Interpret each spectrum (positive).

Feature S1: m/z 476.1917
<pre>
121.0651 : 90 <C8H9O+>
122.0602 : 20 <C7H8NO+>
145.0285 : 45 <C9H5O2+>
148.0756 : 7 <C9H10NO+>
177.0546 : 100 <C10H9O3+>
246.1124 : 8 <C14H16NO3+>
282.1327 : 9 <C14H20NO5+>
440.1699 : 29 <C24H26NO7+>
458.1808 : 28 <C24H28NO8+>
476.1921 : 33 <precursor>
</pre>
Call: Composition C24H30NO9+; not identified further. Energy setting: 27.5.

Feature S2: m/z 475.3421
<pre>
57.0708 : 6 <C4H9+>
67.0551 : 6 <C5H7+>
81.0707 : 9 <C6H9+>
93.0704 : 7 <C7H9+>
95.0860 : 6 <C7H11+>
107.0859 : 6 <C8H11+>
137.0600 : 6 <C8H9O2+>
194.1152 : 9
197.1172 : 100 <C11H17O3+>
457.3290 : 7
</pre>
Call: Best ion formula, uncertain: C29H47O5+. Energy setting: 27.5.

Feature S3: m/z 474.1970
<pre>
99.0444 : 2
120.0811 : 100 <C8H10N+>
131.0488 : 3
149.0601 : 4 <C9H9O2+>
166.0863 : 53 <C9H12NO2+>
474.2004 : 2 <precursor>
</pre>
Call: Composition C21H32NO11+; not identified further. Energy setting: 27.5.

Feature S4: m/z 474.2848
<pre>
121.1013 : 42 <C9H13+>
123.1170 : 25 <C9H15+>
124.0031 : 16
124.0394 : 22 <C6H6NO2+>
159.1171 : 15 <C12H15+>
200.0554 : 35 <C8H10NO5+>
215.1795 : 30 <C16H23+>
217.1949 : 26 <C16H25+>
456.2744 : 87 <C27H38NO5+>
474.2848 : 100 <precursor>
</pre>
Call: Composition C27H40NO6+; not identified further. Energy setting: 27.5.

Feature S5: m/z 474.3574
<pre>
81.0708 : 14 <C6H9+>
93.0704 : 9 <C7H9+>
95.0497 : 23 <C6H7O+>
95.0861 : 17 <C7H11+>
109.1016 : 16 <C8H13+>
137.0962 : 22 <C9H13O+>
179.1068 : 100 <C11H15O2+>
197.1175 : 66 <C11H17O3+>
302.2458 : 16
457.3314 : 29 <C29H45O4+>
</pre>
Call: Composition C29H48NO4+; not identified further. Energy setting: 27.5.

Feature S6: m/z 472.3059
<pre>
69.0708 : 31 <C5H9+>
109.1016 : 21 <C8H13+>
213.0907 : 24 <C14H13O2+>
227.1063 : 18 <C15H15O2+>
241.0856 : 26 <C15H13O3+>
259.0966 : 49 <C15H15O4+>
269.1526 : 38
315.1590 : 100 <C19H23O4+>
335.2017 : 17
381.2057 : 59
</pre>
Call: C28H42NO5+; most likely C28H38O5 as [M+NH4]+. No structure assigned. Energy setting: 27.5.

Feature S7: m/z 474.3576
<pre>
95.0496 : 35 <C6H7O+>
95.0860 : 18 <C7H11+>
107.0861 : 9 <C8H11+>
109.1014 : 9 <C8H13+>
123.1168 : 12 <C9H15+>
133.1011 : 11 <C10H13+>
137.0962 : 47 <C9H13O+>
151.1116 : 9 <C10H15O+>
179.1066 : 100 <C11H15O2+>
457.3308 : 38 <C29H45O4+>
</pre>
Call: Composition C29H48NO4+; not identified further. Energy setting: 27.5.

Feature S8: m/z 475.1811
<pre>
117.0336 : 4
145.0284 : 37 <C9H5O2+>
177.0545 : 100 <C10H9O3+>
207.0658 : 5 <C11H11O4+>
339.1076 : 8 <C16H19O8+>
</pre>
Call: C21H31O12+; most likely C21H30O12 as [M+H]+. No structure assigned. Energy setting: 27.5.

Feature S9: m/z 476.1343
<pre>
320.0919 : 10 <C19H14NO4+>
334.1073 : 12 <C20H16NO4+>
374.1014 : 22 <C22H16NO5+>
379.0827 : 15 <C21H15O7+>
382.0713 : 13 <C23H12NO5+>
397.0939 : 14 <C24H15NO5+•>
412.1178 : 38 <C25H18NO5+>
426.0962 : 18 <C25H16NO6+>
458.1234 : 100 <C26H20NO7+>
476.1331 : 16 <precursor>
</pre>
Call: Composition C26H22NO8+; not identified further. Energy setting: 27.5.

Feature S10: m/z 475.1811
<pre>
117.0336 : 4
145.0284 : 37 <C9H5O2+>
177.0545 : 100 <C10H9O3+>
207.0658 : 5 <C11H11O4+>
339.1076 : 8 <C16H19O8+>
</pre>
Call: C21H31O12+; most likely C21H30O12 as [M+H]+. No structure assigned. Energy setting: 27.5.

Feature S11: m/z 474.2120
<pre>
297.1356 : 6
298.0710 : 7 <C16H12NO5+>
312.1591 : 100 <C19H22NO3+>
358.0915 : 3
474.2105 : 38 <precursor>
</pre>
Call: Best ion formula, uncertain: C25H32NO8+. Energy setting: 27.5.

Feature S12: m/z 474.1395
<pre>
85.0291 : 8 <C4H5O2+>
266.0805 : 12 <C16H12NO3+>
284.0917 : 100 <C16H14NO4+>
308.0920 : 5 <C18H14NO4+>
312.0868 : 72 <C17H14NO5+>
312.1202 : 3
336.0866 : 5 <C19H14NO5+>
354.0963 : 4
456.1314 : 9
474.1389 : 96 <precursor>
</pre>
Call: Composition C23H24NO10+; not identified further. Energy setting: 27.5.

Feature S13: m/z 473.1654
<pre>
53.0396 : 6 <C4H5+>
73.0293 : 8 <C3H5O2+>
81.0342 : 16 <C5H5O+>
85.0291 : 6 <C4H5O2+>
99.0446 : 100 <C5H7O2+>
109.0288 : 17 <C6H5O2+>
115.0393 : 12 <C5H7O3+>
127.0391 : 10 <C6H7O3+>
141.0547 : 16 <C7H9O3+>
323.1122 : 9 <C16H19O7+>
</pre>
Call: Best ion formula, uncertain: C21H29O12+. Energy setting: 27.5.

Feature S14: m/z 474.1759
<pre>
284.0905 : 3
297.0997 : 9
312.1227 : 100 <C18H18NO4+>
474.1770 : 38 <precursor>
</pre>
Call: Composition C24H28NO9+; not identified further. Energy setting: 27.5.

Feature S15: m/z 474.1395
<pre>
85.0291 : 8 <C4H5O2+>
266.0805 : 12 <C16H12NO3+>
284.0917 : 100 <C16H14NO4+>
308.0920 : 5 <C18H14NO4+>
312.0868 : 72 <C17H14NO5+>
312.1202 : 3
336.0866 : 5 <C19H14NO5+>
354.0963 : 4
456.1314 : 9
474.1389 : 96 <precursor>
</pre>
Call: Composition C23H24NO10+; not identified further. Energy setting: 27.5.

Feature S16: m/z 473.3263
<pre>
57.0709 : 9 <C4H9+>
95.0861 : 9 <C7H11+>
119.0858 : 11 <C9H11+>
147.1173 : 10 <C11H15+>
161.1322 : 10 <C12H17+>
181.1222 : 10 <C11H17O2+>
197.1173 : 100 <C11H17O3+>
259.2056 : 10 <C18H27O+>
455.3137 : 13
473.3241 : 21 <precursor>
</pre>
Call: Composition C29H45O5+; not identified further. Energy setting: 27.5.

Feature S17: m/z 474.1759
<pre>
284.0905 : 3
297.0997 : 9
312.1227 : 100 <C18H18NO4+>
474.1770 : 38 <precursor>
</pre>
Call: Composition C24H28NO9+; not identified further. Energy setting: 27.5.

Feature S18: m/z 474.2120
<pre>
297.1356 : 6
298.0710 : 7 <C16H12NO5+>
312.1591 : 100 <C19H22NO3+>
358.0915 : 3
474.2105 : 38 <precursor>
</pre>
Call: Best ion formula, uncertain: C25H32NO8+. Energy setting: 27.5.

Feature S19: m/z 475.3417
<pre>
81.0706 : 4
95.0860 : 3
109.1017 : 2
137.0962 : 5 <C9H13O+>
165.0910 : 100 <C10H13O2+>
205.1228 : 3
323.2583 : 2
475.3415 : 3 <precursor>
</pre>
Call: Composition C29H47O5+; not identified further. Energy setting: 27.5.

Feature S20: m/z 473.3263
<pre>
57.0708 : 10 <C4H9+>
119.0859 : 8 <C9H11+>
137.0596 : 8 <C8H9O2+>
147.1169 : 10 <C11H15+>
161.1328 : 9 <C12H17+>
181.1229 : 9 <C11H17O2+>
197.1173 : 100 <C11H17O3+>
259.2055 : 12 <C18H27O+>
455.3161 : 16 <C29H43O4+>
473.3240 : 23 <precursor>
</pre>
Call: Composition C29H45O5+; not identified further. Energy setting: 27.5.

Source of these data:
Species named by the depositors: Coptis chinensis
Instrument: Q Exactive
Title: Reference metabolome of Coptis chinensis, several tissues, redundant spectra removed
